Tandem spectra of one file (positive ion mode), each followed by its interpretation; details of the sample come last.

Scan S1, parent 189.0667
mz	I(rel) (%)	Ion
65.0384	4	C5H5+
116.0499	6	C8H6N+ (C2H3NO2 lost)
119.0369	5
120.0449	27	C7H6NO+ (C3H3NO lost)
133.0787	3
144.0461	37
145.0482	4
161.0721	17	C9H9N2O+ (CO lost)
171.0559	100	C10H7N2O+ (H2O lost)
172.0584	7
189.0664	20	precursor
Best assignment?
Ion C10H9N2O2+, likely [M+H]+ of C10H8N2O2; structure open. (p = 0.92). Elutes at 158 s.

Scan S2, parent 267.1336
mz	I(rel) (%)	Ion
84.0803	6	C5H10N+
86.0600	4
91.0544	21	C7H7+
98.0599	11	C5H8NO+
110.0700	13
118.0652	5	C8H8N+
119.0487	20	C8H7O+
120.0811	4
122.0739	6
129.1024	4	C6H13N2O+
136.0761	100	C8H10NO+
137.0797	10
141.1046	4
148.0743	4
155.0898	6
163.0997	4
166.1214	7
167.1214	4
183.1500	25	C10H19N2O+ (C3O3 lost)
211.1432	21
What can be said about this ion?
Ion C13H19N2O4+, likely [M+H]+ of C13H18N2O4; structure open. Likely class: Carboxylic acids and derivatives. (p = 0.93). Elutes at 140 s.
Ranked candidates for C13H18N2O4 [M+H]+: CCOC(=O)CNC(=O)C(N)Cc1ccc(O)cc1, p=0.17 | not listed, p=0.83

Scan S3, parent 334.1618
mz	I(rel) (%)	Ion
86.0972	53	C5H12N+
106.0501	6	C3H8NO3+
116.0351	6	C4H6NO3+
118.0864	6	C5H12NO2+
128.1080	6	C7H14NO+
130.0870	7	C6H12NO2+
133.0299	9
142.0877	7
155.1156	22
156.1048	6
184.0951	11
200.1060	7
200.1308	9
201.1240	100	C9H17N2O3+
202.1270	7
229.1177	6	C10H17N2O4+
Best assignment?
Ion C13H24N3O7+, likely [M+H]+ of C13H23N3O7; structure open. (p = 0.95). Elutes at 59 s.
Ranked candidates for C13H23N3O7 [M+H]+: Asp-Leu-Ser, CC(C)CC(NC(=O)C(N)CC(=O)O)C(=O)NC(CO)C(=O)O, p=0.09 | Asp-Ile-Ser, CCC(C)C(NC(=O)C(N)CC(=O)O)C(=O)NC(CO)C(=O)O, p=0.07 | Ile-Asp-Ser, CCC(C)C(N)C(=O)NC(CC(=O)O)C(=O)NC(CO)C(=O)O, p=0.04 | not listed, p=0.80

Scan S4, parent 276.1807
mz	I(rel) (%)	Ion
70.0658	4
84.0812	5	C5H10N+
85.0293	100	C4H5O2+
93.0442	4
100.0205	3
103.0410	4
110.0715	14
114.0380	7
116.0712	6	C5H10NO2+
127.0531	4
129.1030	5
132.0802	5	C9H10N+
136.0644	4
144.1028	12	C7H14NO2+
145.0500	3
146.0978	4
150.0570	4
156.0789	7
158.0860	5
168.0821	11
171.0756	3
185.0807	4
185.1151	5
190.1385	3
199.0947	4
216.1183	4
231.1158	8
276.1837	17	precursor
What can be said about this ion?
Lipid: CAR 6:0;O (C13H25NO5, [M+H]+). The places of the oxygens and of any double bond are not determined. Elutes at 145 s.

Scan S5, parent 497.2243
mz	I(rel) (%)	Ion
72.0811	3
86.0616	3
86.0958	18	C5H12N+
110.0739	3
119.0507	4
129.1023	9	C6H13N2O+
136.0764	100	C8H10NO+
137.0801	13
143.0841	4
155.0806	9
156.0762	4
157.1001	3
162.0933	4
167.0912	3
173.0937	5
187.1116	4
189.0699	4	C15H9+
201.1238	41	C9H17N2O3+
207.1136	8	C11H15N2O2+
213.1257	7
219.1360	18	C12H17N3O+•
227.0680	3
229.1191	5	C10H17N2O4+
233.0925	29	C12H13N2O3+
234.1469	3
251.1030	36	C12H15N2O4+
252.1090	11
254.1562	4
262.0769	3
279.0979	55	C13H15N2O5+
280.1035	7
316.1487	4
369.2099	3
408.6646	3
409.1657	3
424.2172	5
Best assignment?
Ion C22H33N4O9+, likely [M+H]+ of C22H32N4O9; structure open. Likely class: Polypeptides. (p = 0.94). Elutes at 158 s.

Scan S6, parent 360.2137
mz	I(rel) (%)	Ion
70.0650	7	C4H8N+
79.0541	6	C6H7+
84.0811	7	C5H10N+
86.0968	100	C5H12N+
102.0538	9
110.0702	12
118.0858	15	C5H12NO2+
120.0796	8
128.0703	6	C6H10NO2+
129.1029	8	C6H13N2O+
130.0892	6
132.1038	17
138.0923	6	C8H12NO+
141.0975	6
157.0587	7
165.0663	8	C8H9N2O2+
166.0845	15
167.0925	6	C6H15O5+
183.1125	33	C9H15N2O2+
184.1160	7
189.0694	6	C15H9+
196.1106	7
197.1282	13	C10H17N2O2+
198.0598	12
198.1324	5
200.1247	5
201.1243	33	C9H17N2O3+
202.1237	6	C13H16NO+
212.0924	15	C10H14NO4+
215.1392	25	C10H19N2O3+
223.1601	6
229.1177	43	C10H17N2O4+
230.1138	6	C9H16N3O4+
243.1333	15	C11H19N2O4+
247.1316	13	C13H17N3O2+•
299.0884	7
Which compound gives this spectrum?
Ion C16H30N3O6+, likely [M+H]+ of C16H29N3O6; structure open. (p = 0.93). Elutes at 181 s.

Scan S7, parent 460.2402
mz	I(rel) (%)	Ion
70.0653	9	C4H8N+
86.0964	14	C5H12N+
88.0408	13
110.0720	13	C5H8N3+
116.0722	7
129.1014	9
132.1015	7	C6H14NO2+
143.0449	10	C5H7N2O3+
143.1183	6	C7H15N2O+
148.0041	17
152.0705	7	C8H10NO2+
167.0455	8	C7H7N2O3+
167.0832	7
169.0966	10	C8H13N2O2+
185.0564	45	C7H9N2O4+
185.0912	17	C6H11N5O2+•
186.0605	10
186.1237	9	C8H16N3O2+
187.1069	9
195.0406	13	C8H7N2O4+
201.1163	7
202.0826	31	C7H12N3O4+
203.0816	7	C11H11N2O2+
212.0684	20	C10H12O5+•
213.0520	29	C8H9N2O5+
215.1402	25	C10H19N2O3+
224.1020	12
230.0777	100	C8H12N3O5+
231.0793	9
231.1673	11
249.0893	11	C15H11N3O+•
266.1138	9	C12H16N3O4+
284.1267	19	C14H20O6+•
299.1331	7
402.1213	13
458.2522	10
Which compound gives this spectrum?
Ion C19H34N5O8+, likely [M+H]+ of C19H33N5O8; structure open. (p = 0.94). Elutes at 172 s.

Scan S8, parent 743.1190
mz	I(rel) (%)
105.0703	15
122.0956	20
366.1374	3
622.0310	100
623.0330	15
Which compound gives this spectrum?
Unassigned. Elutes at 69 s.

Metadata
Organism or sample type: Acinonyx jubatus
Instrument: maXis
Health: healthy
Method: C18 positive ESI maXis
Treatment: original diet (Special Beef)
Material: feces
Study: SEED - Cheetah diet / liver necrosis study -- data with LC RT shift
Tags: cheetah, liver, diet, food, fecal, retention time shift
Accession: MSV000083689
